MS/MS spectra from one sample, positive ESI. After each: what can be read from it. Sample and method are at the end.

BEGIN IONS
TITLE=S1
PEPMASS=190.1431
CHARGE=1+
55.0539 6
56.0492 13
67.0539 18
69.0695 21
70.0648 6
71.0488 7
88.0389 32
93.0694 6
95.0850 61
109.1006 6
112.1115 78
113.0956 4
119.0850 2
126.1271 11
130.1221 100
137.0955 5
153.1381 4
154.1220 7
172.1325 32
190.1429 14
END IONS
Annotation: Assigned ions: 130.1221 C7H16NO+, 112.1115 C7H14N+. Ion C9H20NO3+, likely [M+H]+ of C9H19NO3; structure open. Retention time: 6.9 min. Collision energy 35.
Ranked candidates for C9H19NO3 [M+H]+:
- 19% CCCCCC(O)C(N)CC(=O)O (in silico)
- 3% CCCCC(O)CC(N)CC(=O)O (in silico)
- 78% something else

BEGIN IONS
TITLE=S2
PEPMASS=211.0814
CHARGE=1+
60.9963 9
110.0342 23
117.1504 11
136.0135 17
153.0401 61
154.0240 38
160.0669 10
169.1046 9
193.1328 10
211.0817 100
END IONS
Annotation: Peaks explained: 154.0240 C5H4N3O3+, 153.0401 C5H5N4O2+, 110.0342 C4H4N3O+. Ion C8H11N4O3+, likely [M+H]+ of C8H10N4O3; structure open. Retention time: 6.8 min. Collision energy 35.

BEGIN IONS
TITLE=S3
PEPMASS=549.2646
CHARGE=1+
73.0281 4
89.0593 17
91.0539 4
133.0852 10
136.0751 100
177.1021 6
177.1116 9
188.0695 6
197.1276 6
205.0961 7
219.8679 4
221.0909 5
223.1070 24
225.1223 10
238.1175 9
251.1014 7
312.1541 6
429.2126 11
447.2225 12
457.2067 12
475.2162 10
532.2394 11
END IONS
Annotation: Ion C25H37N6O8+, likely [M+H]+ of C25H36N6O8; structure open. Retention time: 6.8 min. Collision energy 35.

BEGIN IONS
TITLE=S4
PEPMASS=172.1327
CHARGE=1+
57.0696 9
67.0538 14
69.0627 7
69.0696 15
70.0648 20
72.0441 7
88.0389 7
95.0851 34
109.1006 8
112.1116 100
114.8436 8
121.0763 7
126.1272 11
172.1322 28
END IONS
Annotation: Composition C9H18NO2+; not identified further. Retention time: 6.9 min. Collision energy 35.

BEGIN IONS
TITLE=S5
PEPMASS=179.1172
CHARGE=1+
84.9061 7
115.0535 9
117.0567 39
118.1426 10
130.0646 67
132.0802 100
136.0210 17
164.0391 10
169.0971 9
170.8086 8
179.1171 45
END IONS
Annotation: Assigned ions: 132.0802 C9H10N+, 130.0646 C9H8N+. Composition C10H15N2O+; not identified further. Retention time: 6.8 min. Collision energy 35.

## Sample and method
Species: Homo sapiens
Acquired on: Obitrap ID-X Tribrid
Study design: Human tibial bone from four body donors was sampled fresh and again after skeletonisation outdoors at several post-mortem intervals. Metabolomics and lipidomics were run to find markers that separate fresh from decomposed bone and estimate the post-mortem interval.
Method: HILIC, positive ESI, metabolomics
Decomposition stage: Skeletonised
Time: 872 days post-mortem
Material: tibial bone
Clinical group: deceased body donor
Study: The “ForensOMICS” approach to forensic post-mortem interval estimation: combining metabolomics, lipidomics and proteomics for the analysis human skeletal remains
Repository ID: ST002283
